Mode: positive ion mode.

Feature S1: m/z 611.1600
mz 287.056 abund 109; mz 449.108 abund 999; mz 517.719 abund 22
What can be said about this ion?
Ion formula C27H31O16+; adduct and structure open. Estimated probability 1.00. Retention time: 36.1 min. CE 35.
Peaks: 287.056 C15H11O6+ | 449.108 C21H21O11+ loss of C6H10O5

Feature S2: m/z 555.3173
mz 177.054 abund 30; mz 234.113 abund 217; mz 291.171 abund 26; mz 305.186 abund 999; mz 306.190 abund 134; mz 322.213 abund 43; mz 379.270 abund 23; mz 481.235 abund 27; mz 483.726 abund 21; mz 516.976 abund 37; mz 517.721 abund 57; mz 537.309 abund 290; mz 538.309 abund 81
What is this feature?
Likely formula C30H42N4O6 ([M+H]+, ion C30H43N4O6+). Estimated probability 0.93. Retention time: 36.2 min. CE 35.
Possible structures for C30H42N4O6 [M+H]+ (probability): COc1cc(C=CC(=O)NCCCNCCCCNCCCNC(=O)C=Cc2ccc(O)c(OC)c2)ccc1O (36%) | COc1cc(C=CC(=O)N(CCCN)CCCCN(CCCN)C(=O)C=Cc2ccc(O)c(OC)c2)ccc1O (8%) | COc1cc(C=CC(=O)NCCCNCCCCN(CCCN)C(=O)C=Cc2ccc(O)c(OC)c2)ccc1O (in silico) (3%) | none of these (53%)
Peaks: 234.113 C13H16NO3+ | 305.186 C17H25N2O3+ | 322.213 C17H28N3O3+ | 537.309 C30H41N4O5+ loss of H2O

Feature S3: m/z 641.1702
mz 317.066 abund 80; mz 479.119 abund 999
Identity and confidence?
Ion formula C28H33O17+; adduct and structure open. Estimated probability 0.90. Retention time: 36.6 min. CE 35.
Possible structures (probability): Petunidin 3,5-O-diglucoside, COc1cc(-c2[o+]c3cc(O)cc(OC4OC(CO)C(O)C(O)C4O)c3cc2OC2OC(CO)C(O)C(O)C2O)cc(O)c1O as [M]+ (16%) | COc1c(-c2ccc(OC3OC(CO)C(O)C(O)C3O)c(O)c2)oc2cc(OC3OC(CO)C(O)C(O)C3O)cc(O)c2c1=O as [M+H]+ (13%) | COc1cc(-c2oc3cc(O)cc(O)c3c(=O)c2OC2OC(CO)C(O)C(O)C2O)ccc1OC1OC(O)C(O)C(O)C1CO as [M+H]+ (5%) | COc1cc(-c2[o+]c3cc(OC4OC(CO)C(O)C(O)C4O)cc(O)c3cc2OC2OC(CO)C(O)C(O)C2O)cc(O)c1O as [M]+ (4%) | none of these (62%)
Peaks: 317.066 C16H13O7+ | 479.119 C22H23O12+ loss of C6H10O5

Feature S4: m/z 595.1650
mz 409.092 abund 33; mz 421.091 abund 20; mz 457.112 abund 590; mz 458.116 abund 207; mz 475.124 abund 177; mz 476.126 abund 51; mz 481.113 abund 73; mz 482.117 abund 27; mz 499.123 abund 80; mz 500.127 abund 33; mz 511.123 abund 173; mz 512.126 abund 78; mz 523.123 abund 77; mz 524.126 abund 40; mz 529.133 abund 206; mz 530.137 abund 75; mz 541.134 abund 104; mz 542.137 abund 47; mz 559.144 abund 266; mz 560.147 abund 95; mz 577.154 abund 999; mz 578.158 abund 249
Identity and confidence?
Ion formula C27H31O15+; adduct and structure open. Estimated probability 1.00. Retention time: 36.8 min. CE 35.
Peaks: 457.112 C23H21O10+ loss of C4H10O5 | 475.124 C23H23O11+ loss of C4H8O4 | 481.113 C25H21O10+ loss of C2H10O5 | 499.123 C25H23O11+ loss of C2H8O4 | 511.123 C26H23O11+ loss of CH8O4 | 523.123 C27H23O11+ loss of H8O4 | 529.133 C26H25O12+ loss of CH6O3 | 541.134 C27H25O12+ loss of 3 H2O | 559.144 C27H27O13+ loss of 2 H2O | 577.154 C27H29O14+ loss of H2O

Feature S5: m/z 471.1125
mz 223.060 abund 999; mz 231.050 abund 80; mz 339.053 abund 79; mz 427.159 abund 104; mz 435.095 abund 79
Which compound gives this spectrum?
Unassigned. Retention time: 40.8 min. CE 35.

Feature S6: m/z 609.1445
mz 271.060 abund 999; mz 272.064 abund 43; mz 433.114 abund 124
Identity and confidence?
Likely formula C27H28O16 ([M+H]+, ion C27H29O16+). Likely class: Flavonoids. Estimated probability 0.99. Retention time: 42.2 min. CE 35.
Possible structures for C27H28O16 [M+H]+ (probability): O=C(O)C1OC(Oc2cc(O)c3c(=O)cc(-c4ccc(OC5OC(CO)C(O)C(O)C5O)cc4)oc3c2)C(O)C(O)C1O (in silico) (10%) | O=C(O)C1OC(Oc2ccc(-c3cc(=O)c4c(O)cc(OC5OC(CO)C(O)C(O)C5O)cc4o3)cc2)C(O)C(O)C1O (in silico) (6%) | none of these (84%)
Peaks: 271.060 C15H11O5+ | 433.114 C21H21O10+ loss of C6H8O6

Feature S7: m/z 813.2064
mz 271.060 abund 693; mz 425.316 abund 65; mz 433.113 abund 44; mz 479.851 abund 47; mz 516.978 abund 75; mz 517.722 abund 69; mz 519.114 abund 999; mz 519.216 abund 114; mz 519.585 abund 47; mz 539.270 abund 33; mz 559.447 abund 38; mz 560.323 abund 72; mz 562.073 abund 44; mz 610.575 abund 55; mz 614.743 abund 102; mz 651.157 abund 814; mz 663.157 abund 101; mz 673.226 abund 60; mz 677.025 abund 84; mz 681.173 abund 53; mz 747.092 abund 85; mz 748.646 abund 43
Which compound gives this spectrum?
Ion formula C35H41O22+; adduct and structure open. Estimated probability 0.97. Retention time: 44.4 min. CE 35.
Peaks: 271.060 C15H11O5+ | 433.113 C21H21O10+ | 519.114 C24H23O13+ | 651.157 C29H31O17+ loss of C6H10O5 | 663.157 C30H31O17+ loss of C5H10O5

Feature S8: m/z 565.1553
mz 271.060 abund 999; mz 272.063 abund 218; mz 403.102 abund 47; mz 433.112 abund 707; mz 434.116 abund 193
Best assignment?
Ion formula C26H29O14+; adduct and structure open. Estimated probability 1.00. Retention time: 45.2 min. CE 35.
Peaks: 271.060 C15H11O5+ | 403.102 C20H19O9+ loss of C6H10O5 | 433.112 C21H21O10+ loss of C5H8O4

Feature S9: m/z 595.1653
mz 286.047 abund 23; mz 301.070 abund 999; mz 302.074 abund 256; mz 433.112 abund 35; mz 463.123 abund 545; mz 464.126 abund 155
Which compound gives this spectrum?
Ion formula C27H31O15+; adduct and structure open. Estimated probability 1.00. Retention time: 46.1 min. CE 35.
Peaks: 301.070 C16H13O6+ | 463.123 C22H23O11+ loss of C5H8O4

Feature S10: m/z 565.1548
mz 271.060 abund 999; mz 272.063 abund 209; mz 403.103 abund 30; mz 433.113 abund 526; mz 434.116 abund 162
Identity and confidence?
Ion formula C26H29O14+; adduct and structure open. Estimated probability 1.00. Retention time: 46.2 min. CE 35.
Peaks: 271.060 C15H11O5+ | 433.113 C21H21O10+ loss of C5H8O4

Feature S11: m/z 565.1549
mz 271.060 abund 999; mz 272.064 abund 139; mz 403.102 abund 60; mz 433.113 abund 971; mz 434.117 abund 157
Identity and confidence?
Ion formula C26H29O14+; adduct and structure open. Estimated probability 1.00. Retention time: 46.6 min. CE 35.
Peaks: 271.060 C15H11O5+ | 403.102 C20H19O9+ loss of C6H10O5 | 433.113 C21H21O10+ loss of C5H8O4

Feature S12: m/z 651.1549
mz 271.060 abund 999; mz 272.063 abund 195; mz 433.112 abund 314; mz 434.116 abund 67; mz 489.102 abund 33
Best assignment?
Tentative composition C29H31O17+. Estimated probability 0.83. Retention time: 46.9 min. CE 35.
Possible structures (probability): Apigenin 7-O-(6''-malonyl-apiosyl-glucoside), O=C(O)CC(=O)OCC1OC(OCC2OC(Oc3cc(O)c4c(=O)cc(-c5ccc(O)cc5)oc4c3)C(O)C(O)C2O)C(O)C1O as [M+H]+ (16%) | O=C(O)CC(=O)OCC1OC(Oc2cc3c(O)cc(O)cc3[o+]c2-c2ccc(O)cc2)C(OC2OCC(O)C(O)C2O)C(O)C1O as [M]+ (4%) | Malonylapiin, O=C(O)CC(=O)OCC1OC(Oc2cc(O)c3c(=O)cc(-c4ccc(O)cc4)oc3c2)C(OC2OCC(O)(CO)C2O)C(O)C1O as [M+H]+ (3%) | none of these (77%)
Peaks: 271.060 C15H11O5+ | 433.112 C21H21O10+

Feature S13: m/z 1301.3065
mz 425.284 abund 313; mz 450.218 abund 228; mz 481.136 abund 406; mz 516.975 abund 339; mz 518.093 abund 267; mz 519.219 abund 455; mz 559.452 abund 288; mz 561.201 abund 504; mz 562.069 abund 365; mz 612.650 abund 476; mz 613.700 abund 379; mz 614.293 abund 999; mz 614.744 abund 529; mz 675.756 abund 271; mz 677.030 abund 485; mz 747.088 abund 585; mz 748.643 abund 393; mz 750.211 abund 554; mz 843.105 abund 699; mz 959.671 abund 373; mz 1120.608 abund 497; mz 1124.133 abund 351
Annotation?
No annotation. Retention time: 47.7 min. CE 35.

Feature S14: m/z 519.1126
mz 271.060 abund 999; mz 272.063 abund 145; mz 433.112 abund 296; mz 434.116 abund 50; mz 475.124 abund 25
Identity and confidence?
Ion formula C24H23O13+; adduct and structure open. Estimated probability 1.00. Retention time: 49.9 min. CE 35.
Peaks: 271.060 C15H11O5+ | 433.112 C21H21O10+ loss of C3H2O3

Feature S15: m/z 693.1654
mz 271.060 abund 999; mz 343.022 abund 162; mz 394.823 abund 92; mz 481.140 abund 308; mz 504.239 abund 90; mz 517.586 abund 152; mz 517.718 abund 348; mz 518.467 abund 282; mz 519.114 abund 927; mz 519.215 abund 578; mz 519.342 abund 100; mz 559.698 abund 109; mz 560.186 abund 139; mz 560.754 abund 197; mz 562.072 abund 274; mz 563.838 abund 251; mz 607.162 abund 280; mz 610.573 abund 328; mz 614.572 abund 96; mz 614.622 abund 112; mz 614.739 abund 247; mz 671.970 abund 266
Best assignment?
No annotation. Retention time: 51.8 min. CE 35.

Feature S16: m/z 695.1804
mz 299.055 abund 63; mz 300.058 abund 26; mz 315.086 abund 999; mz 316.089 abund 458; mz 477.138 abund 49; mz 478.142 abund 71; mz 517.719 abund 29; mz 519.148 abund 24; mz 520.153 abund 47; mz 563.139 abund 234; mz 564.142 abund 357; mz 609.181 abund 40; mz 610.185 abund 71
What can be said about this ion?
Ion formula C31H35O18+; adduct and structure open. Estimated probability 0.99. Retention time: 52.0 min. CE 35.
Peaks: 299.055 C16H11O6+ | 315.086 C17H15O6+ | 477.138 C23H25O11+ | 563.139 C26H27O14+ loss of C5H8O4

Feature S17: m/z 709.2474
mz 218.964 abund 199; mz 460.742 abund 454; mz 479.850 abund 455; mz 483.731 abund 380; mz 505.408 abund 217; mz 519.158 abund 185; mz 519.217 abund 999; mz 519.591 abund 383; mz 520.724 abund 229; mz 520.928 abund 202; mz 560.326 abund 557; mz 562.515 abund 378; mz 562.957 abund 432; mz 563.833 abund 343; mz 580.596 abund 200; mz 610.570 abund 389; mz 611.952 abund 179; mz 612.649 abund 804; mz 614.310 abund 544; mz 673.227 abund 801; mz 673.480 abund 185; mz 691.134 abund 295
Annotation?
Unassigned. Retention time: 52.6 min. CE 35.

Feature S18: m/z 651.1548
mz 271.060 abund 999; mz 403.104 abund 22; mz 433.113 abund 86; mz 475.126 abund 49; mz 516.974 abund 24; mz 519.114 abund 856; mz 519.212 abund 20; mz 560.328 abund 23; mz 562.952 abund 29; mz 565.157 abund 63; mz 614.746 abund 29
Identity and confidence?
Likely formula C29H30O17 ([M+H]+, ion C29H31O17+). Estimated probability 0.73. Retention time: 52.6 min. CE 35.
Peaks: 271.060 C15H11O5+ | 433.113 C21H21O10+ | 519.114 C24H23O13+ loss of C5H8O4 | 565.157 C26H29O14+ loss of C3H2O3

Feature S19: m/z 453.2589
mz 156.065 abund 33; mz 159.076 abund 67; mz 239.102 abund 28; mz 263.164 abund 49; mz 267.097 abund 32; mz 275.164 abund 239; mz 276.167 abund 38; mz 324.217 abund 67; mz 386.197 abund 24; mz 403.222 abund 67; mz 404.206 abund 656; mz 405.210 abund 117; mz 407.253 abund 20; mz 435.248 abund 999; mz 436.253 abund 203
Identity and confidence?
Tentative composition C23H37N2O7+. Estimated probability 0.63. Retention time: 61.3 min. CE 35.
Peaks: 159.076 C6H11N2O3+ | 263.164 C16H23O3+ loss of C7H14N2O4 | 275.164 C17H23O3+ loss of C6H14N2O4 | 324.217 C18H30NO4+ loss of C5H7NO3 | 403.222 C22H31N2O5+ loss of CH6O2 | 404.206 C22H30NO6+ loss of CH7NO | 435.248 C23H35N2O6+ loss of H2O

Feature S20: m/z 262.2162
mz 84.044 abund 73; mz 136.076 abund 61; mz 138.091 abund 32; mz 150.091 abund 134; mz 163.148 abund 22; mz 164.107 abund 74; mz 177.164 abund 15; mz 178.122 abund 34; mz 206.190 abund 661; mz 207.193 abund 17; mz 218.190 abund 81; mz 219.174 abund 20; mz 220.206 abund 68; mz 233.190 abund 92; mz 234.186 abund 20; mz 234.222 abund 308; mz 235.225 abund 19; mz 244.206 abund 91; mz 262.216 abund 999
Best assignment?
Tentative composition C17H28NO+. Estimated probability 0.88. Retention time: 62.6 min. CE 35.
Peaks: 84.044 C4H6NO+ loss of C13H22 | 136.076 C8H10NO+ loss of C9H18 | 138.091 C8H12NO+ loss of C9H16 | 150.091 C9H12NO+ loss of C8H16 | 164.107 C10H14NO+ loss of C7H14 | 178.122 C11H16NO+ loss of C6H12 | 206.190 C14H24N+ loss of C3H4O | 218.190 C15H24N+ loss of C2H4O | 220.206 C15H26N+ loss of C2H2O | 233.190 C16H25O+ loss of CH3N | 234.222 C16H28N+ loss of CO | 244.206 C17H26N+ loss of H2O | 262.216 precursor

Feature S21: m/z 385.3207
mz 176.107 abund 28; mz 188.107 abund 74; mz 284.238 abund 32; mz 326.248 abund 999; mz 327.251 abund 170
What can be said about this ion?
Tentative composition C25H41N2O+. Estimated probability 0.69. Retention time: 66.6 min. CE 35.
Peaks: 188.107 C12H14NO+ loss of C13H27N | 326.248 C22H32NO+ loss of C3H9N

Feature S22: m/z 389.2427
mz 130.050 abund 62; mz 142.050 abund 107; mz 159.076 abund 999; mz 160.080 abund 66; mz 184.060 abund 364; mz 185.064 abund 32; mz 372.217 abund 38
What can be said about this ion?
Best formula C22H32N2O4 as [M+H]+; not identified further. Retention time: 71.2 min. CE 35.
Peaks: 130.050 C5H8NO3+ | 142.050 C6H8NO3+ | 159.076 C6H11N2O3+ | 184.060 C8H10NO4+

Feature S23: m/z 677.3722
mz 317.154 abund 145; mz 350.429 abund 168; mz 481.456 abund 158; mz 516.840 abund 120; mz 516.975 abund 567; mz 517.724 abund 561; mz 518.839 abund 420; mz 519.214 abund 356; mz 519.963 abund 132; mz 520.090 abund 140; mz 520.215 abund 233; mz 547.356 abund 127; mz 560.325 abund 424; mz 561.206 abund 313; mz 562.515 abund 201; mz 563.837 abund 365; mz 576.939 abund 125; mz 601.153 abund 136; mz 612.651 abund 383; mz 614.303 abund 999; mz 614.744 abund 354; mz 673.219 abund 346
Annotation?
No confident match or formula. Retention time: 71.7 min. CE 35.

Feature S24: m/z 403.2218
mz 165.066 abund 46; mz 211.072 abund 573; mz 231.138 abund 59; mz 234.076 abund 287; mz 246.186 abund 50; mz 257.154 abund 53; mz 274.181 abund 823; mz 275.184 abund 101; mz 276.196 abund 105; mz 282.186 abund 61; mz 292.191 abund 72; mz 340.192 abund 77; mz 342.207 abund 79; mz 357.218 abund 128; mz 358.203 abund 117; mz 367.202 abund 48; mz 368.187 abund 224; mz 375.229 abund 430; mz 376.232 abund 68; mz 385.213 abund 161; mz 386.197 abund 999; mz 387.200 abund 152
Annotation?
Ion formula C22H31N2O5+; adduct and structure open. Estimated probability 0.98. Retention time: 73.5 min. CE 35.
Peaks: 165.066 C8H9N2O2+ | 211.072 C9H11N2O4+ loss of C13H20O | 231.138 C15H19O2+ loss of C7H12N2O3 | 234.076 C12H12NO4+ loss of C10H19NO | 246.186 C16H24NO+ loss of C6H7NO4 | 257.154 C17H21O2+ loss of C5H10N2O3 | 274.181 C17H24NO2+ loss of C5H7NO3 | 276.196 C17H26NO2+ loss of C5H5NO3 | 282.186 C19H24NO+ loss of C3H7NO4 | 292.191 C17H26NO3+ loss of C5H5NO2 | 340.192 C21H26NO3+ loss of CH5NO2 | 342.207 C21H28NO3+ loss of CH3NO2 | 357.218 C21H29N2O3+ loss of CH2O2 | 358.203 C21H28NO4+ loss of CH3NO | 367.202 C22H27N2O3+ loss of 2 H2O | 368.187 C22H26NO4+ loss of H2O + NH3 | 375.229 C21H31N2O4+ loss of CO | 385.213 C22H29N2O4+ loss of H2O | 386.197 C22H28NO5+ loss of NH3

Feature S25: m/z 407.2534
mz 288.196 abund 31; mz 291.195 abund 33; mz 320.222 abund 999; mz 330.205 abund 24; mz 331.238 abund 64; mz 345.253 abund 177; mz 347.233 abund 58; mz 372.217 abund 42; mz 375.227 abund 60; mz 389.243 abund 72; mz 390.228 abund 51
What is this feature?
Likely formula C22H34N2O5 ([M+H]+, ion C22H35N2O5+). Estimated probability 0.74. Retention time: 74.1 min. CE 35.
Peaks: 320.222 C19H30NO3+ loss of C3H5NO2 | 331.238 C20H31N2O2+ loss of C2H4O3 | 345.253 C21H33N2O2+ loss of CH2O3 | 347.233 C20H31N2O3+ loss of C2H4O2 | 372.217 C22H30NO4+ loss of H2O + NH3 | 375.227 C21H31N2O4+ loss of CH4O | 389.243 C22H33N2O4+ loss of H2O | 390.228 C22H32NO5+ loss of NH3

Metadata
Listed for the study as a whole: Petroselinum crispum, blank sample
Acquired on: LTQ-FT (Thermo Fisher Scientific)
This injection: treatment: cultivation shelf grown; cultivar: Paramount; organism: Petroselinum crispum; tissue: root
Title: LC-MS analysis of parsley
Accession: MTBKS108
